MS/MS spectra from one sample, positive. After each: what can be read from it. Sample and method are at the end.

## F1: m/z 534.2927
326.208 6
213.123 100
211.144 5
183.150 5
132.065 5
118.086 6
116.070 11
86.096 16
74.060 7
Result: Assigned ions: 213.123 C10H17N2O3+, 116.070 C5H10NO2+, 86.096 C5H12N+. Ion C26H40N5O7+, likely [M+H]+ of C26H39N5O7; structure open. Estimated probability 0.91. tR 4.1 min.

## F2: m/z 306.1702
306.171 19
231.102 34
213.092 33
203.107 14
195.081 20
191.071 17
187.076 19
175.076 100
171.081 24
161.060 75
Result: Fragment formulas: 231.102 C14H15O3+, 213.092 C14H13O2+, 195.081 C14H11O+, 175.076 C11H11O2+, 171.081 C12H11O+, 161.060 C10H9O2+. Composition C17H24NO4+; not identified further. Estimated probability 1.00. tR 4.1 min.

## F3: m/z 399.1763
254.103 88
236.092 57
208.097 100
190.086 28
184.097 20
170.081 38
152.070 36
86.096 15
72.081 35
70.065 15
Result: Fragment formulas: 254.103 C12H16NO5+, 236.092 C12H14NO4+, 208.097 C11H14NO3+, 170.081 C8H12NO3+. Best ion formula, uncertain: C18H27N2O8+. Estimated probability 0.85. tR 4.1 min.

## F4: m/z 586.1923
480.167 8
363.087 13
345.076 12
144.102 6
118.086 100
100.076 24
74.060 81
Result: Ion C29H32NO12+, likely [M+H]+ of C29H31NO12; structure open. Likely class: Anthracyclines. Estimated probability 0.95. tR 4.1 min.

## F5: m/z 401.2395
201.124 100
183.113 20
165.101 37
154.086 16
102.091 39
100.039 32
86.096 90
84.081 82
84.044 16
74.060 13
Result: Main product ions: 201.124 C9H17N2O3+, 86.096 C5H12N+, 84.081 C5H10N+. Level 3: C18H32N4O6 | [M+H]+ | Bisucaberin or isomer | O=C1CCC(=O)N(O)CCCCCNC(=O)CCC(=O)N(O)CCCCCN1. tR 4.1 min.

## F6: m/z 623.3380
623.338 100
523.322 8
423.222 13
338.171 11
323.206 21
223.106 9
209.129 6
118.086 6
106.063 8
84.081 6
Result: Assigned ions: 223.106 C9H16N2NaO3+, 209.129 C11H17N2O2+, 118.086 C5H12NO2+, 106.063 C5H9NNa+. Ion C27H48N6NaO9+, likely [M+Na]+ of C27H48N6O9; structure open. Estimated probability 1.00. tR 4.1 min.
Candidates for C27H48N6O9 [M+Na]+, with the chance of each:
  30% deferrioxamine E, O=C1CCC(O)=NCCCCCN(O)C(=O)CCC(O)=NCCCCCN(O)C(=O)CCC(O)=NCCCCCN1O
  70% not listed

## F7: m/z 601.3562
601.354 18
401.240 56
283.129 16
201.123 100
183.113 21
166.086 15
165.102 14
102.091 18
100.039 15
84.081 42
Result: Fragment formulas: 401.240 C18H33N4O6+, 201.123 C9H17N2O3+, 183.113 C9H15N2O2+, 102.091 C5H12NO+, 100.039 C4H6NO2+, 84.081 C5H10N+. deferrioxamine E, C27H48N6O9, [M+H]+, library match (level 2). SMILES O=C1CCC(=O)N(O)CCCCCNC(=O)CCC(=O)N(O)CCCCCNC(=O)CCC(=O)N(O)CCCCCN1. tR 4.1 min.

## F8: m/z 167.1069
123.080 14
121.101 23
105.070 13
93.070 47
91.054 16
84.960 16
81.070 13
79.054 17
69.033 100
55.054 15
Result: Composition C10H15O2+; not identified further. May be an in-source fragment. Estimated probability 1.00. tR 4.2 min.

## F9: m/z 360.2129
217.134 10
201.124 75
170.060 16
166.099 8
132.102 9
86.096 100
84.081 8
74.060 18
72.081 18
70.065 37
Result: Ion C16H30N3O6+, likely [M+H]+ of C16H29N3O6; structure open. Estimated probability 0.92. tR 4.2 min.

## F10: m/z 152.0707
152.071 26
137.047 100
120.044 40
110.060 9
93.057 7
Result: Peaks explained: 120.044 C7H6NO+, 110.060 C6H8NO+. Composition C8H10NO2+; not identified further. Estimated probability 1.00. tR 4.2 min.

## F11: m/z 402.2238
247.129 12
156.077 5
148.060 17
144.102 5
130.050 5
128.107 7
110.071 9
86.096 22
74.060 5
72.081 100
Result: Ion C18H32N3O7+, likely [M+H]+ of C18H31N3O7; structure open. Estimated probability 0.97. tR 4.2 min.

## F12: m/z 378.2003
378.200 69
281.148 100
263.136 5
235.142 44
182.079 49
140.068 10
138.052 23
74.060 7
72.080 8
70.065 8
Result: Fragments: 281.148 C12H22N2NaO4+, 182.079 C7H13NNaO3+. Ion C17H29N3NaO5+, likely [M+Na]+ of C17H29N3O5; structure open. Estimated probability 0.97. tR 4.2 min.

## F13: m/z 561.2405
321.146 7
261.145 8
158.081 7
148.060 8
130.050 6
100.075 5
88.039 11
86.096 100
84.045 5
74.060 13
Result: Assigned ions: 88.039 C3H6NO2+, 86.096 C5H12N+, 74.060 C3H8NO+. Formula C32H33FN2O6 ([M+H]+), rings plus double bonds: 17. No structure assigned. tR 4.2 min.

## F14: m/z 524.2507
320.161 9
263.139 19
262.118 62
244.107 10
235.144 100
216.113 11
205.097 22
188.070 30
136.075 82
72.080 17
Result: Assigned ions: 262.118 C13H16N3O3+, 235.144 C13H19N2O2+, 188.070 C11H10NO2+, 136.075 C8H10NO+. Ion C27H34N5O6+, likely [M+H]+ of C27H33N5O6; structure open. Estimated probability 1.00. tR 4.3 min.
Candidates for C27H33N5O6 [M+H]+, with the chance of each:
  18% CC(C)C(NC(=O)C(N)Cc1ccc(O)cc1)C(=O)NCC(=O)NC(Cc1c[nH]c2ccccc12)C(=O)O (in silico)
  82% not listed

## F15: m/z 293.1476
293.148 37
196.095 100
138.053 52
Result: Main product ions: 196.095 C8H15NNaO3+, 138.053 C5H9NNaO2+. Ion C13H22N2NaO4+, likely [M+Na]+ of C13H22N2O4; structure open. Estimated probability 0.97. tR 4.3 min.
Candidates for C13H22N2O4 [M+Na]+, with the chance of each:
  7% CC(=O)NC(CC(C)C)C(=O)N1CCCC1C(=O)O
  4% CCC(C)C(NC(C)=O)C(=O)N1CCCC1C(=O)O (in silico)
  89% not listed

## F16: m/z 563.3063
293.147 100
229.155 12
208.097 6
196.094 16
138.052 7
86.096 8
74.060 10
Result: Ion C26H44N4NaO8+, likely [2M+Na]+ of C13H22N2O4; structure open. Another ion of the same compound would help confirm this. Estimated probability 0.92. tR 4.4 min.

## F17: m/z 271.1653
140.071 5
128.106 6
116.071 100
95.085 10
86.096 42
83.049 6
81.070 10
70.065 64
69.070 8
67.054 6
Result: Assigned ions: 116.071 C5H10NO2+, 70.065 C4H8N+. Ion C13H23N2O4+, likely [M+H]+ of C13H22N2O4; structure open. Estimated probability 0.95. tR 4.4 min.
Candidates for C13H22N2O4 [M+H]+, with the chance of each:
  10% CC(=O)NC(CC(C)C)C(=O)N1CCCC1C(=O)O
  7% CCC(C)C(NC(C)=O)C(=O)N1CCCC1C(=O)O (in silico)
  83% not listed

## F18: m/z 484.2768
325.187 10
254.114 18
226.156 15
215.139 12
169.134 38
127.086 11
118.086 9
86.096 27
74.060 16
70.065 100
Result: Assigned ions: 169.134 C9H17N2O+, 86.096 C5H12N+, 70.065 C4H8N+. Ion C22H38N5O7+, likely [M+H]+ of C22H37N5O7; structure open. Estimated probability 0.97. tR 4.4 min.

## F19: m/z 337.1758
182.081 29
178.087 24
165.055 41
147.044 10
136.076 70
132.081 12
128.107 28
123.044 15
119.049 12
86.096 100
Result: Fragment formulas: 182.081 C9H12NO3+, 165.055 C9H9O3+, 136.076 C8H10NO+, 86.096 C5H12N+. Ion C17H25N2O5+, likely [M+H]+ of C17H24N2O5; structure open. Estimated probability 0.97. tR 4.4 min.

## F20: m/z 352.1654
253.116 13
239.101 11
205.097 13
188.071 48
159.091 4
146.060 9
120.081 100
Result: Peaks explained: 205.097 C11H13N2O2+, 188.071 C11H10NO2+, 146.060 C9H8NO+, 120.081 C8H10N+. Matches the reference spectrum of H-phe-trp-oh. Formula C20H21N3O3, ion [M+H]+, structure NC(Cc1ccccc1)C(=O)NC(Cc1c[nH]c2ccccc12)C(=O)O. tR 4.4 min.

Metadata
Sample origin: Amycolatopsis japonicum
Instrument: Orbitrap ID-X
Preparation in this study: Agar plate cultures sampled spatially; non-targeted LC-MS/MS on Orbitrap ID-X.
Setting: agar plate
Genotype: EDDS gene deletion mutant
Study: Spatial Metabolomics of Amycolatopsis japonicum and different soil strain interactions
Keywords: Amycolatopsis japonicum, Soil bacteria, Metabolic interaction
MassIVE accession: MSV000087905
